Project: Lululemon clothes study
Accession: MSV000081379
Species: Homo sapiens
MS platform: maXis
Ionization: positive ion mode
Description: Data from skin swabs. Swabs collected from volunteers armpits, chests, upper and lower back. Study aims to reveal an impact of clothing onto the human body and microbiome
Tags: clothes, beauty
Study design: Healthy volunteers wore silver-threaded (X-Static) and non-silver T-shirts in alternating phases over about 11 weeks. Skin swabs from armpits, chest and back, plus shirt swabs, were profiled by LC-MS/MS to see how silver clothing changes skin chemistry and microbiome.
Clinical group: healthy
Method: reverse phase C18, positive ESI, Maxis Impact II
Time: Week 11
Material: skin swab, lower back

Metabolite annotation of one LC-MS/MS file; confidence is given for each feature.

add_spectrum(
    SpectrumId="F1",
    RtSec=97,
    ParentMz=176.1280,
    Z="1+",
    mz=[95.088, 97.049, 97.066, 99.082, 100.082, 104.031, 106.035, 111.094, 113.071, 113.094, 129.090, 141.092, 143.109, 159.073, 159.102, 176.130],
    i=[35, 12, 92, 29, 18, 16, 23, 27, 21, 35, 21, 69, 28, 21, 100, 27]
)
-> Composition C8H18NO3+; not identified further. Confidence 0.93.
Peaks: 176.130 C8H18NO3+ (precursor) | 159.102 C8H15O3+ | 141.092 C8H13O2+ | 129.090 C7H13O2+ | 97.066 C6H9O+

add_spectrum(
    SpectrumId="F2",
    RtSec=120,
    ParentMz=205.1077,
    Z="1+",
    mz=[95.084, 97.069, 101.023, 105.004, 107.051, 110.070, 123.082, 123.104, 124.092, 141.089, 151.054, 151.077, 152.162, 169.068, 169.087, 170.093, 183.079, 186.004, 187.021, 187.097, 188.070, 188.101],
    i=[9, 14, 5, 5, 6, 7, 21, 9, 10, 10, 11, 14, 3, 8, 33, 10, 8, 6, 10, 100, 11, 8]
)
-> C9H17O5+; most likely C9H16O5 as [M+H]+. No structure assigned. Confidence 0.92.
Peaks: 187.097 C9H15O4+ | 169.087 C9H13O3+ | 151.077 C9H11O2+ | 123.082 C8H11O+ | 107.051 C7H7O+ | 101.023 C4H5O3+ | 95.084 C7H11+

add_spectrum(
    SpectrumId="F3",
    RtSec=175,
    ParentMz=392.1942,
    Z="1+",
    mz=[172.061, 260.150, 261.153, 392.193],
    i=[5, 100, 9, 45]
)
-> C18H26N5O5+; most likely C18H25N5O5 as [M+H]+. No structure assigned. Class: Purine nucleosides. Confidence 0.94.
Candidates for C18H25N5O5 [M+H]+, with the chance of each: CCCCCC(O)c1cnc2c3ncn(C4OC(CO)C(O)C4O)c3ncn12 (in silico): 0.19 | CCCCCC(O)C#Cc1nc(N)c2ncn(C3OC(CO)C(O)C3O)c2n1: 0.12 | none of these: 0.69

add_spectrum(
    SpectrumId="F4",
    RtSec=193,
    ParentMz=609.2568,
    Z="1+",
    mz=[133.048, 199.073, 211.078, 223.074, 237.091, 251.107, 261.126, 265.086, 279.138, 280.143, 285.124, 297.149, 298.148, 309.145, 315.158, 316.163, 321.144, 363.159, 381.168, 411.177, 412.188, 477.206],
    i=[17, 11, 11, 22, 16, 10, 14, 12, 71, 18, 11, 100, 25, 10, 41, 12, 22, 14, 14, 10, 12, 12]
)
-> C30H41O13+; most likely C30H40O13 as [M+H]+. No structure assigned. Confidence 0.94.
Peaks: 411.177 C24H27O6+ | 381.168 C23H25O5+ | 315.158 C19H23O4+ | 309.145 C20H21O3+ | 297.149 C19H21O3+ | 285.124 C21H17O+ | 279.138 C19H19O2+ | 265.086 C17H13O3+ | 261.126 C19H17O+ | 251.107 C17H15O2+ | 237.091 C16H13O2+ | 223.074 C15H11O2+ | 211.078 C14H11O2+ | 199.073 C13H11O2+ | 133.048 C5H9O4+

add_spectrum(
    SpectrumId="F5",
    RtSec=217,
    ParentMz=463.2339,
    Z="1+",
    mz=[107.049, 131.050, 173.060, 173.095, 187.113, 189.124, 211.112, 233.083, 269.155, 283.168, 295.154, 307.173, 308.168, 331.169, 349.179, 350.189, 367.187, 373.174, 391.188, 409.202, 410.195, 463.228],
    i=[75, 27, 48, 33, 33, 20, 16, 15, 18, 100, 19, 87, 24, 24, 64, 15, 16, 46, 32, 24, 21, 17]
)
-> C25H35O8+; most likely C25H34O8 as [M+H]+. No structure assigned. Confidence 0.93.
Candidates for C25H34O8 [M+H]+, with the chance of each: OCC1OC(OC(CCCCc2ccc(O)cc2)CCc2ccc(O)cc2)C(O)C(O)C1O: 0.10 | none of these: 0.90
Peaks: 463.228 C25H35O8+ (precursor) | 409.202 C25H29O5+ | 391.188 C25H27O4+ | 367.187 C23H27O4+ | 349.179 C23H25O3+ | 331.169 C23H23O2+ | 307.173 C14H27O7+ | 295.154 C16H23O5+ | 283.168 C19H23O2+ | 269.155 C18H21O2+ | 233.083 C13H13O4+ | 211.112 C15H15O+ | 187.113 C13H15O+ | 173.095 C12H13O+ | 173.060 C11H9O2+ | 131.050 C9H7O+ | 107.049 C7H7O+

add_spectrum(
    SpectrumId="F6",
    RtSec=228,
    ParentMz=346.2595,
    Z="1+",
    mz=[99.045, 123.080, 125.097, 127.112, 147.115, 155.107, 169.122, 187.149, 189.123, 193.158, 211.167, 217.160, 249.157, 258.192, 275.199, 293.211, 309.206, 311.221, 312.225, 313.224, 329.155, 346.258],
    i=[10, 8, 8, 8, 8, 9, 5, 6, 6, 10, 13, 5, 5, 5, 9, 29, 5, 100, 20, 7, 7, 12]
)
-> C18H36NO5+; most likely C18H32O5 as [M+NH4]+. No structure assigned. Confidence 0.94.
Peaks: 346.258 C18H36NO5+ (precursor) | 311.221 C18H31O4+ | 293.211 C18H29O3+ | 275.199 C18H27O2+ | 217.160 C15H21O+ | 211.167 C13H23O2+ | 187.149 C14H19+ | 169.122 C10H17O2+ | 155.107 C9H15O2+ | 127.112 C8H15O+ | 125.097 C8H13O+ | 123.080 C8H11O+ | 99.045 C5H7O2+

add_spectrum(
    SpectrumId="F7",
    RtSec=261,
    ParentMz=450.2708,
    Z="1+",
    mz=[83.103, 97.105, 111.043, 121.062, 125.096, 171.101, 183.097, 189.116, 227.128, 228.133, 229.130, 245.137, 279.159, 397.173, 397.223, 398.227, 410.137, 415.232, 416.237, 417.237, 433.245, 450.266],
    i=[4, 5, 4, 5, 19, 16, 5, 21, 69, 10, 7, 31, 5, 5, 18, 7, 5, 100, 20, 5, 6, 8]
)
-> Composition C21H40NO9+; not identified further. Class: Glycerolipids. Confidence 1.00.
Peaks: 450.266 C21H40NO9+ (precursor) | 433.245 C21H37O9+ | 415.232 C21H35O8+ | 397.223 C21H33O7+ | 245.137 C12H21O5+ | 227.128 C12H19O4+ | 171.101 C9H15O3+ | 125.096 C8H13O+ | 111.043 C6H7O2+

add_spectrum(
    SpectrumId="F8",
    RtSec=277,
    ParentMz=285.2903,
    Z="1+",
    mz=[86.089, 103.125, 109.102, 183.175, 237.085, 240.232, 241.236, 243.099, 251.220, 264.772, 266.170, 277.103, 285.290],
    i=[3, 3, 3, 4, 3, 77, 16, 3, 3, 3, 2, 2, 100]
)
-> C17H37N2O+; most likely C17H36N2O as [M+H]+. No structure assigned. Confidence 0.95.
Candidates for C17H36N2O [M+H]+, with the chance of each: N-[2-(dimethylamino)ethyl]tridecanamide, CCCCCCCCCCCCC(=O)NCCN(C)C: 0.05 | N-[3-(Dimethylamino)propyl]dodecanamide, CCCCCCCCCCCC(=O)NCCCN(C)C: 0.05 | N-[3-(ethylamino)propyl]dodecanamide, CCCCCCCCCCCC(=O)NCCCNCC: 0.04 | none of these: 0.86
Peaks: 285.290 C17H37N2O+ (precursor) | 240.232 C15H30NO+ | 183.175 C12H23O+

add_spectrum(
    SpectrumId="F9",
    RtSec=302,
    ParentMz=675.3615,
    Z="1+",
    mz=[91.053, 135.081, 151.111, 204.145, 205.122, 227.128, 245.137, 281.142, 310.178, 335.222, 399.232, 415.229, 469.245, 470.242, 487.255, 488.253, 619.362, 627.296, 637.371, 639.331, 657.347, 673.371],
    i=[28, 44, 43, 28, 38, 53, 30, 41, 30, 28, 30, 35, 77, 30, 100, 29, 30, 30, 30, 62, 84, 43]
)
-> Ion C40H49F2N2O5+; neutral C40H48F2N2O5, RDBE 17; structure open.
Peaks: 657.347 C40H47F2N2O4+ | 637.371 C40H49N2O5+ | 627.296 C38H41F2N2O4+ | 619.362 C39H49F2O4+ | 91.053 C7H7+

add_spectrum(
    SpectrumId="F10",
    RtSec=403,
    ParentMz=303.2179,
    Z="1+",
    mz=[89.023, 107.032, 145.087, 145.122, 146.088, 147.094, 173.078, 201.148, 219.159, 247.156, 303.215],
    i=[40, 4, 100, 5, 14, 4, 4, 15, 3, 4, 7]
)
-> C16H31O5+; most likely C16H30O5 as [M+H]+. No structure assigned. Class: Fatty Acyls. Confidence 0.96.
Candidates for C16H30O5 [M+H]+, with the chance of each: dibutyl 2-butoxybutanedioate, CCCCOC(=O)CC(OCCCC)C(=O)OCCCC: 0.50 | bis(2-methylpropyl) 2-(2-methylpropoxy)butanedioate, CC(C)COC(=O)CC(OCC(C)C)C(=O)OCC(C)C: 0.15 | none of these: 0.35
Peaks: 303.215 C16H31O5+ (precursor) | 247.156 C12H23O5+ | 201.148 C11H21O3+ | 145.122 C8H17O2+ | 145.087 C7H13O3+ | 89.023 C3H5O3+

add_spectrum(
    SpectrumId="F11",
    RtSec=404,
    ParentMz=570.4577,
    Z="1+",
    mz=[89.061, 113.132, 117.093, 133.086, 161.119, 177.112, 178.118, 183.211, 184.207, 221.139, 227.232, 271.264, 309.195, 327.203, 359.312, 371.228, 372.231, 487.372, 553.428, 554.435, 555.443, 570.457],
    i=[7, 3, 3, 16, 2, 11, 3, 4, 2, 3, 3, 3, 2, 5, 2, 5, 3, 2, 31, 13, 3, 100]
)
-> C29H64NO9+; most likely C29H60O9 as [M+NH4]+. No structure assigned. Class: Organooxygen compounds. Confidence 0.92.
Candidates for C29H60O9 [M+NH4]+, with the chance of each: CCCCCCCCCCCCCOCCOCCOCCOCCOCCOCCOCCOCCO: 0.33 | CC(C)CCCCCCCCCCOCCOCCOCCOCCOCCOCCOCCOCCO: 0.07 | none of these: 0.60
Peaks: 570.457 C29H64NO9+ (precursor) | 553.428 C29H61O9+ | 371.228 C16H35O9+ | 327.203 C14H31O8+ | 271.264 C17H35O2+ | 221.139 C10H21O5+ | 184.207 C12H26N+ | 183.211 C13H27+ | 177.112 C8H17O4+ | 161.119 C8H17O3+ | 133.086 C6H13O3+ | 117.093 C6H13O2+ | 113.132 C8H17+ | 89.061 C4H9O2+

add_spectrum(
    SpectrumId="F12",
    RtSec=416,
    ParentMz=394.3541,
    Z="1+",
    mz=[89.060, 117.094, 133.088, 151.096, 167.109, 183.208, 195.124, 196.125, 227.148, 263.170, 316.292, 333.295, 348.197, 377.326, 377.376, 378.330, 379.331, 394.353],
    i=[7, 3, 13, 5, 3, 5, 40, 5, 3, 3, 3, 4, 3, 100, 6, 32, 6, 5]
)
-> C21H48NO5+; most likely C21H44O5 as [M+NH4]+. No structure assigned. Class: Organooxygen compounds. Confidence 0.95.
Candidates for C21H44O5 [M+NH4]+, with the chance of each: 2-[2-[2-(2-tridecoxyethoxy)ethoxy]ethoxy]ethanol, CCCCCCCCCCCCCOCCOCCOCCOCCO: 0.24 | 2-[2-[2-[2-(11-methyldodecoxy)ethoxy]ethoxy]ethoxy]ethanol, CC(C)CCCCCCCCCCOCCOCCOCCOCCO: 0.10 | CCCCCCCCCC(C)CCOCCOCCOCCOCCO (in silico): 0.03 | none of these: 0.63
Peaks: 377.326 C21H45O5+ | 195.124 C8H19O5+ | 151.096 C6H15O4+

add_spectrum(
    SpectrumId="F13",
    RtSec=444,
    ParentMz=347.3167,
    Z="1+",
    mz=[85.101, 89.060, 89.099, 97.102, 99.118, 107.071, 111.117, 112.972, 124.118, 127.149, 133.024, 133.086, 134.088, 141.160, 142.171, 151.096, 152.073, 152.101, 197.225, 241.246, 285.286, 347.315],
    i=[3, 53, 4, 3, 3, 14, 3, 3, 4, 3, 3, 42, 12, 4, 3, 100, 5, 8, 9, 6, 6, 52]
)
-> Composition C20H43O4+; not identified further. Class: Organooxygen compounds. Confidence 1.00.
Peaks: 347.315 C20H43O4+ (precursor) | 197.225 C14H29+ | 151.096 C6H15O4+ | 107.071 C4H11O3+

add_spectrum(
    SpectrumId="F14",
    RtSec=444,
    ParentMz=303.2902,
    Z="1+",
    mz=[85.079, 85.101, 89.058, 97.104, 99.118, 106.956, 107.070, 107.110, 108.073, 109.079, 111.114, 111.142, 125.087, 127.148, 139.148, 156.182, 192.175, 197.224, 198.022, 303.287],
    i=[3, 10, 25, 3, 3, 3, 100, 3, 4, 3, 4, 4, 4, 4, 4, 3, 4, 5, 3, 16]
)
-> C18H39O3+; most likely C18H38O3 as [M+H]+. No structure assigned. Confidence 0.95.
Candidates for C18H38O3 [M+H]+, with the chance of each: 2-(2-tetradecoxyethoxy)ethanol, CCCCCCCCCCCCCCOCCOCCO: 0.52 | none of these: 0.48
Peaks: 303.287 C18H39O3+ (precursor) | 197.224 C14H29+ | 139.148 C10H19+ | 107.070 C4H11O3+ | 85.101 C6H13+

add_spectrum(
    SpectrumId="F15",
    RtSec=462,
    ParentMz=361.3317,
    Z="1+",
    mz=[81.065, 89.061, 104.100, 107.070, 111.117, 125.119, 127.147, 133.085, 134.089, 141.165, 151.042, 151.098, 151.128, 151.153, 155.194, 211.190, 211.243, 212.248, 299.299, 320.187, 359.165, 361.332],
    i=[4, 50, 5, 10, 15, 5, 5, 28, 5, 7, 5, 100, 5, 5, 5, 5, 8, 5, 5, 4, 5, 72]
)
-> Composition C21H45O4+; not identified further. Class: Organooxygen compounds. Confidence 1.00.
Peaks: 361.332 C21H45O4+ (precursor) | 211.243 C15H31+ | 151.098 C6H15O4+ | 141.165 C10H21+ | 127.147 C9H19+ | 111.117 C8H15+ | 107.070 C4H11O3+
